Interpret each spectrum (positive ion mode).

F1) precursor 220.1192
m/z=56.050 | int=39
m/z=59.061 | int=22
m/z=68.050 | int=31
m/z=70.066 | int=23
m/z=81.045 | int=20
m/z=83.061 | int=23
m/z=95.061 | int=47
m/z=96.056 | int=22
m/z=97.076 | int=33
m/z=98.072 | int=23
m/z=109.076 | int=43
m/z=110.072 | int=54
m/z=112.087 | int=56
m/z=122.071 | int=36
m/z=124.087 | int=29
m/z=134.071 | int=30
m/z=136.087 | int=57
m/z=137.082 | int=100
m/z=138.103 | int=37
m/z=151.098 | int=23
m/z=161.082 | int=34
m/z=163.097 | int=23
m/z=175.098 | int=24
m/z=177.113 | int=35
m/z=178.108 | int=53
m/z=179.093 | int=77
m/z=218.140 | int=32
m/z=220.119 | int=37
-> Ion formula probably C10H14N5O+. Retention 5.1 min.
Peak assignments: 56.050 = C3H6N+; 59.061 = C2H7N2+; 68.050 = C4H6N+; 70.066 = C4H8N+; 81.045 = C4H5N2+; 83.061 = C4H7N2+; 95.061 = C5H7N2+; 96.056 = C4H6N3+; 97.076 = C5H9N2+; 98.072 = C4H8N3+; 109.076 = C6H9N2+; 110.072 = C5H8N3+; 112.087 = C5H10N3+; 122.071 = C6H8N3+; 124.087 = C6H10N3+; 134.071 = C7H8N3+; 136.087 = C7H10N3+; 137.082 = C6H9N4+; 138.103 = C7H12N3+; 151.098 = C7H11N4+; 161.082 = C8H9N4+; 175.098 = C9H11N4+; 178.108 = C8H12N5+; 179.093 = C8H11N4O+; 220.119 = C10H14N5O+ (precursor)

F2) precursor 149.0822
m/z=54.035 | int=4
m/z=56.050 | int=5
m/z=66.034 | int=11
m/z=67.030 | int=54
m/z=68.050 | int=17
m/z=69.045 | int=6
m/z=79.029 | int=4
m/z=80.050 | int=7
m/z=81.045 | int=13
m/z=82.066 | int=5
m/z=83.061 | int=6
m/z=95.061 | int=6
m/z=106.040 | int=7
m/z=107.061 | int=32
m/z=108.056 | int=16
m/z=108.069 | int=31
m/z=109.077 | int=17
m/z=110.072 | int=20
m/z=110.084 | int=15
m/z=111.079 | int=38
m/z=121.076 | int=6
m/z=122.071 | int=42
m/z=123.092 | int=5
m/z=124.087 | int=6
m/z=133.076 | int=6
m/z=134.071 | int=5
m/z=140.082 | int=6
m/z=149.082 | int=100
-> Ion formula C7H9N4+; adduct and structure open. Retention 5.1 min.
Peak assignments: 54.035 = C3H4N+; 56.050 = C3H6N+; 66.034 = C4H4N+; 67.030 = C3H3N2+; 68.050 = C4H6N+; 69.045 = C3H5N2+; 79.029 = C4H3N2+; 80.050 = C5H6N+; 81.045 = C4H5N2+; 82.066 = C5H8N+; 83.061 = C4H7N2+; 95.061 = C5H7N2+; 106.040 = C5H4N3+; 107.061 = C6H7N2+; 108.056 = C5H6N3+; 108.069 = C6H8N2+•; 109.077 = C6H9N2+; 110.072 = C5H8N3+; 122.071 = C6H8N3+

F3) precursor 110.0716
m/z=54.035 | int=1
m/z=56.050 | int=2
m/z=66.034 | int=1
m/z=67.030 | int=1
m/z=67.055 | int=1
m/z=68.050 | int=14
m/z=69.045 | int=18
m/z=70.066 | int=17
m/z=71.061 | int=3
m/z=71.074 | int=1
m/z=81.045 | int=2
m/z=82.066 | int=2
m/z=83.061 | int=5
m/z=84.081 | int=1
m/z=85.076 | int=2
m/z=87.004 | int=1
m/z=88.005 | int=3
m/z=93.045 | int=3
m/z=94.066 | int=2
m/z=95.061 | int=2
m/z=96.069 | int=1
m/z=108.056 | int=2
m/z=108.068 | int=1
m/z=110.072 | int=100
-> Ion formula C5H8N3+; adduct and structure open. Retention 5.1 min.
Peak assignments: 54.035 = C3H4N+; 56.050 = C3H6N+; 66.034 = C4H4N+; 68.050 = C4H6N+; 69.045 = C3H5N2+; 70.066 = C4H8N+; 71.061 = C3H7N2+; 81.045 = C4H5N2+; 83.061 = C4H7N2+; 93.045 = C5H5N2+

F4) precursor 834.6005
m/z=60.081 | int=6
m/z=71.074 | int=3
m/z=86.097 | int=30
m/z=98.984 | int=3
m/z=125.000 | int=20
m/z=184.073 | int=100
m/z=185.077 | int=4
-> Level 3: PC 40:6 | C48H84NO8P | [M+H]+. Retention 5.1 min.
Peak assignments: 60.081 = C3H10N+; 86.097 = C5H12N+; 125.000 = C2H6O4P+; 184.073 = C5H15NO4P+

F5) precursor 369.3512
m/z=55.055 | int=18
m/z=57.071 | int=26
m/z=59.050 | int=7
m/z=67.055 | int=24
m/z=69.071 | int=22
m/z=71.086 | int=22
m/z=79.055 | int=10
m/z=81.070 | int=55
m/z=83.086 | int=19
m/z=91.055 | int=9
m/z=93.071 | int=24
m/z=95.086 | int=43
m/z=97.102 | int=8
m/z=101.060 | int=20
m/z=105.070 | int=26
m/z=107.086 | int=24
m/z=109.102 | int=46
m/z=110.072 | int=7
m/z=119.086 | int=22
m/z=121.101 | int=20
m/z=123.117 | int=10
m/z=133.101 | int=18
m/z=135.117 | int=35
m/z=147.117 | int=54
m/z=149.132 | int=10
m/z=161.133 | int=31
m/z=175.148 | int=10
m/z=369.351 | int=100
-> Ion formula C27H45+; adduct and structure open. Retention 5.1 min.
Peak assignments: 55.055 = C4H7+; 57.071 = C4H9+; 67.055 = C5H7+; 69.071 = C5H9+; 71.086 = C5H11+; 79.055 = C6H7+; 81.070 = C6H9+; 83.086 = C6H11+; 91.055 = C7H7+; 93.071 = C7H9+; 95.086 = C7H11+; 97.102 = C7H13+; 105.070 = C8H9+; 107.086 = C8H11+; 109.102 = C8H13+; 119.086 = C9H11+; 121.101 = C9H13+; 123.117 = C9H15+; 133.101 = C10H13+; 135.117 = C10H15+; 147.117 = C11H15+; 149.132 = C11H17+; 161.133 = C12H17+; 175.148 = C13H19+; 369.351 = C27H45+ (precursor)

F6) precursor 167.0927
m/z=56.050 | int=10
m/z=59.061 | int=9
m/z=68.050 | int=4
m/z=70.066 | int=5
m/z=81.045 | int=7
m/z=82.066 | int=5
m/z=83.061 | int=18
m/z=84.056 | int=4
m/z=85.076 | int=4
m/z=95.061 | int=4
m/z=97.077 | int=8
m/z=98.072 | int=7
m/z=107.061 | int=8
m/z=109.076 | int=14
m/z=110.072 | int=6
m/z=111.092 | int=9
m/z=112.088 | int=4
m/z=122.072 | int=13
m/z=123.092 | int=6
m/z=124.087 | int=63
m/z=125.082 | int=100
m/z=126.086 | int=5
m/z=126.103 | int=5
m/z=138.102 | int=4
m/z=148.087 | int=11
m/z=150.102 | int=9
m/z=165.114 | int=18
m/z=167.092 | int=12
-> C7H11N4O+; most likely C7H10N4O as [M+H]+. No structure assigned. Likely class: Organonitrogen compounds. Retention 5.2 min.
Structure candidates for C7H10N4O [M+H]+, most likely first: CC(=O)Nc1nc(C)nc(C)n1 (in silico), p=6%; CC(=O)Nc1nnc(C)c(C)n1 (in silico), p=5%; N-[6-(methylamino)pyrimidin-4-yl]acetamide, CNc1cc(NC(C)=O)ncn1, p=4%; none of these, p=85%
Peak assignments: 56.050 = C3H6N+; 59.061 = C2H7N2+; 68.050 = C4H6N+; 70.066 = C4H8N+; 81.045 = C4H5N2+; 82.066 = C5H8N+; 83.061 = C4H7N2+; 85.076 = C4H9N2+; 95.061 = C5H7N2+; 97.077 = C5H9N2+; 98.072 = C4H8N3+; 107.061 = C6H7N2+; 109.076 = C6H9N2+; 110.072 = C5H8N3+; 111.092 = C6H11N2+; 112.088 = C5H10N3+; 122.072 = C6H8N3+; 124.087 = C6H10N3+; 125.082 = C5H9N4+; 167.092 = C7H11N4O+ (precursor)

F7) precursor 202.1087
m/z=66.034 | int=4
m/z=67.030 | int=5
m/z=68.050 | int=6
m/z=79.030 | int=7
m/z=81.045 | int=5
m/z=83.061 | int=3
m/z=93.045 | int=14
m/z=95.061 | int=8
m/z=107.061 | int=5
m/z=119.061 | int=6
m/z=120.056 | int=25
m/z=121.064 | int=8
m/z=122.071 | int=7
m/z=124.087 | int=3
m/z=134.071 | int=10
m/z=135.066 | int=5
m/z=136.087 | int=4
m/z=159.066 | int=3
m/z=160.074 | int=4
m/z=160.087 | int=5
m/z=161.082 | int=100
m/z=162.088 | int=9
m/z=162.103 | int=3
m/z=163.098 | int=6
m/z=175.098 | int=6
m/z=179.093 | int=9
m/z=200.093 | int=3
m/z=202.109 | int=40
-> Ion formula C10H12N5+; adduct and structure open. Retention 5.2 min.
Peak assignments: 67.030 = C3H3N2+; 68.050 = C4H6N+; 79.030 = C4H3N2+; 81.045 = C4H5N2+; 93.045 = C5H5N2+; 95.061 = C5H7N2+; 107.061 = C6H7N2+; 119.061 = C7H7N2+; 120.056 = C6H6N3+; 122.071 = C6H8N3+; 134.071 = C7H8N3+; 135.066 = C6H7N4+; 160.087 = C9H10N3+; 161.082 = C8H9N4+; 163.098 = C8H11N4+; 175.098 = C9H11N4+; 202.109 = C10H12N5+ (precursor)

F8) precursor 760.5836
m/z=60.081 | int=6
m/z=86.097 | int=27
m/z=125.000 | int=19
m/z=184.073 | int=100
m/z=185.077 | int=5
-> Fragments are those of a phosphatidylcholine. Mass fits PC 34:1, C42H82NO8P, as [M+H]+. Sum composition; the individual chains are not resolved. Retention 5.2 min.
Peak assignments: 60.081 = C3H10N+; 86.097 = C5H12N+; 125.000 = C2H6O4P+; 184.073 = C5H15NO4P+

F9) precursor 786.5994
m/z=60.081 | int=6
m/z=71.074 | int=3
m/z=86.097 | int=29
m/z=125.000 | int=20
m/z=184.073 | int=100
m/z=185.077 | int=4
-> PC 36:2, C44H84NO8P, [M+H]+; phosphatidylcholine by its class-specific fragments. Only the total of carbons and double bonds is known. Retention 5.2 min.
Peak assignments: 60.081 = C3H10N+; 86.097 = C5H12N+; 125.000 = C2H6O4P+; 184.073 = C5H15NO4P+

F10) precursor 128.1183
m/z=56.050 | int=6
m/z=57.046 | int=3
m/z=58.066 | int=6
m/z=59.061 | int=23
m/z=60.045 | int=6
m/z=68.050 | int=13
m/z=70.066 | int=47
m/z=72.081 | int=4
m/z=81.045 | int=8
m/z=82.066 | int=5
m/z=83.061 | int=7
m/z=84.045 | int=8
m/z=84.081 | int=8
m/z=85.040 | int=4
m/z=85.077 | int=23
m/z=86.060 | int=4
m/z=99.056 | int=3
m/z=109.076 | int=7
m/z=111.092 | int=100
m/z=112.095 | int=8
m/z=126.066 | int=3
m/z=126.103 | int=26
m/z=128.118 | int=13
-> Ion formula C6H14N3+; adduct and structure open. Retention 5.2 min.
Structure candidates for C6H13N3 [M+H]+, most likely first: 2-(2-methyl-4,5-dihydroimidazol-1-yl)ethanamine, CC1=NCCN1CCN, p=10%; none of these, p=90%
Peak assignments: 56.050 = C3H6N+; 58.066 = C3H8N+; 59.061 = C2H7N2+; 68.050 = C4H6N+; 70.066 = C4H8N+; 82.066 = C5H8N+; 83.061 = C4H7N2+; 84.081 = C5H10N+; 85.077 = C4H9N2+; 111.092 = C6H11N2+; 128.118 = C6H14N3+ (precursor)

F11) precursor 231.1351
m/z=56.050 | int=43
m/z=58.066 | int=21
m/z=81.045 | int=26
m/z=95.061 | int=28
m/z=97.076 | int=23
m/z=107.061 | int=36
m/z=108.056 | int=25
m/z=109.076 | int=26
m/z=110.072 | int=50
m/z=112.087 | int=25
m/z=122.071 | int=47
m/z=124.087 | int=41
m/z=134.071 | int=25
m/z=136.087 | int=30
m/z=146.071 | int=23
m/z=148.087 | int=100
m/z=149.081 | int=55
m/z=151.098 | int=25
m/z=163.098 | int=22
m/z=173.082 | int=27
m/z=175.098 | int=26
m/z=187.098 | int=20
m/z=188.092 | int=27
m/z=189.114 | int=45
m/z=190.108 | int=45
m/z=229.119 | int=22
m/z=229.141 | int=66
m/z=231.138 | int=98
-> Ion formula C11H15N6+; adduct and structure open. This ion alone may not settle the call. Retention 5.2 min.
Peak assignments: 56.050 = C3H6N+; 58.066 = C3H8N+; 81.045 = C4H5N2+; 95.061 = C5H7N2+; 97.076 = C5H9N2+; 107.061 = C6H7N2+; 108.056 = C5H6N3+; 109.076 = C6H9N2+; 110.072 = C5H8N3+; 112.087 = C5H10N3+; 122.071 = C6H8N3+; 124.087 = C6H10N3+; 134.071 = C7H8N3+; 136.087 = C7H10N3+; 146.071 = C8H8N3+; 148.087 = C8H10N3+; 151.098 = C7H11N4+; 163.098 = C8H11N4+; 173.082 = C9H9N4+; 175.098 = C9H11N4+; 187.098 = C10H11N4+; 189.114 = C10H13N4+; 231.138 = C11H15N6+ (precursor)

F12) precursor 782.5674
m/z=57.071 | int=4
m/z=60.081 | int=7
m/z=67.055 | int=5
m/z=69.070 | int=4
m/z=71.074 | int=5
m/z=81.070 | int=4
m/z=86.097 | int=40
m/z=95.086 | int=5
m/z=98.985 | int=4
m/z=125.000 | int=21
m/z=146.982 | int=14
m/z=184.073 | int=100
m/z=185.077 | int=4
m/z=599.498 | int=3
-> Ion formula C42H82NNaO8P+; adduct and structure open. Retention 5.2 min.
Peak assignments: 57.071 = C4H9+; 60.081 = C3H10N+; 67.055 = C5H7+; 86.097 = C5H12N+; 95.086 = C7H11+; 146.982 = C2H5NaO4P+

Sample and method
Sample origin: Mus musculus
Instrument: Q Exactive
Method: C8 column, positive mode, Q Exactive
Extract: methanol-water (1:1)
Latitude and longitude as deposited: 35.19 N, 97.44 W
Material: heart slices
Project: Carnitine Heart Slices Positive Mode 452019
